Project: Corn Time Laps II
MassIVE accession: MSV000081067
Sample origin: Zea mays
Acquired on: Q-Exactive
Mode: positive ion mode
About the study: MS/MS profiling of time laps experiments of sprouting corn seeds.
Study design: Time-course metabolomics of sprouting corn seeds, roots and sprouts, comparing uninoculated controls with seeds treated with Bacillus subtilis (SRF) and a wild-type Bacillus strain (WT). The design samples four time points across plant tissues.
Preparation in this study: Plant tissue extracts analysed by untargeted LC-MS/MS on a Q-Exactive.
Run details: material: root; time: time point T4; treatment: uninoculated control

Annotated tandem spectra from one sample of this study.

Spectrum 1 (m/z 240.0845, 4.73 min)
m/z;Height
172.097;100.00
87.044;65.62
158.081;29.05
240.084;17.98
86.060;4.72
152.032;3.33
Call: C9H15NNaO5+; most likely C9H15NO5 as [M+Na]+. No structure assigned. Class: Carboxylic acids and derivatives. This ion alone may not settle the call. Estimated probability 0.92.
Peak formulas, by exact mass: 86.060: C4H8NO+ | 87.044: C4H7O2+ | 158.081: C7H12NO3+ | 172.097: C8H14NO3+ | 240.084: C9H15NNaO5+ precursor

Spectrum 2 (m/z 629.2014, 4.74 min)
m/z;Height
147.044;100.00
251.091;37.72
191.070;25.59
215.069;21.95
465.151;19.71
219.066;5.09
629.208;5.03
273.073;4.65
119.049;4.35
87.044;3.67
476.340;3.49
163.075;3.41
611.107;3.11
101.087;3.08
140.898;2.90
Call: Not annotated.

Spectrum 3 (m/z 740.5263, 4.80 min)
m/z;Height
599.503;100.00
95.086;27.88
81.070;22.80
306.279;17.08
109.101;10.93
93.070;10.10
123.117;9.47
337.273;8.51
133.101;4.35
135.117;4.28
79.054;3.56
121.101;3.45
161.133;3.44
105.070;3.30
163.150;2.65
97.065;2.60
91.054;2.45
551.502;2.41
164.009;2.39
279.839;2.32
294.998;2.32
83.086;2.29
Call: [M+H]+ of PE 36:4, C41H74NO8P (rule-based lipid annotation).
Peak formulas, by exact mass: 81.070: C6H9+ | 93.070: C7H9+ | 95.086: C7H11+ | 109.101: C8H13+ | 123.117: C9H15+ | 133.101: C10H13+ | 135.117: C10H15+ | 306.279: C20H36NO+ | 337.273: C21H37O3+ | 599.503: C39H67O4+

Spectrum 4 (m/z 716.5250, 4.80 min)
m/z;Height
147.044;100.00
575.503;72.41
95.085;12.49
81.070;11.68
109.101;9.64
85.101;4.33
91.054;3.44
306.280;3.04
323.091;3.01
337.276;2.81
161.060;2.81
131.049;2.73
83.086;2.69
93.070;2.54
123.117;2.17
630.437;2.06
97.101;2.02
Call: phosphatidylethanolamine; PE 34:2; C39H74NO8P; [M+H]+.
Peak formulas, by exact mass: 81.070: C6H9+ | 85.101: C6H13+ | 95.085: C7H11+ | 109.101: C8H13+ | 147.044: C9H7O2+ | 575.503: C37H67O4+

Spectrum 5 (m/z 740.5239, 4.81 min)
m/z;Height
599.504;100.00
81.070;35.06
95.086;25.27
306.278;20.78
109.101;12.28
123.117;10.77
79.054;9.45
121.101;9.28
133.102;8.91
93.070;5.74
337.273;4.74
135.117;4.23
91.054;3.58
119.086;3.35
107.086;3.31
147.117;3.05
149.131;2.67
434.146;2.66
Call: [M+H]+ of PE 36:4, C41H74NO8P (rule-based lipid annotation).
Peak formulas, by exact mass: 79.054: C6H7+ | 81.070: C6H9+ | 93.070: C7H9+ | 95.086: C7H11+ | 109.101: C8H13+ | 121.101: C9H13+ | 123.117: C9H15+ | 133.102: C10H13+ | 135.117: C10H15+ | 306.278: C20H36NO+ | 337.273: C21H37O3+ | 599.504: C39H67O4+
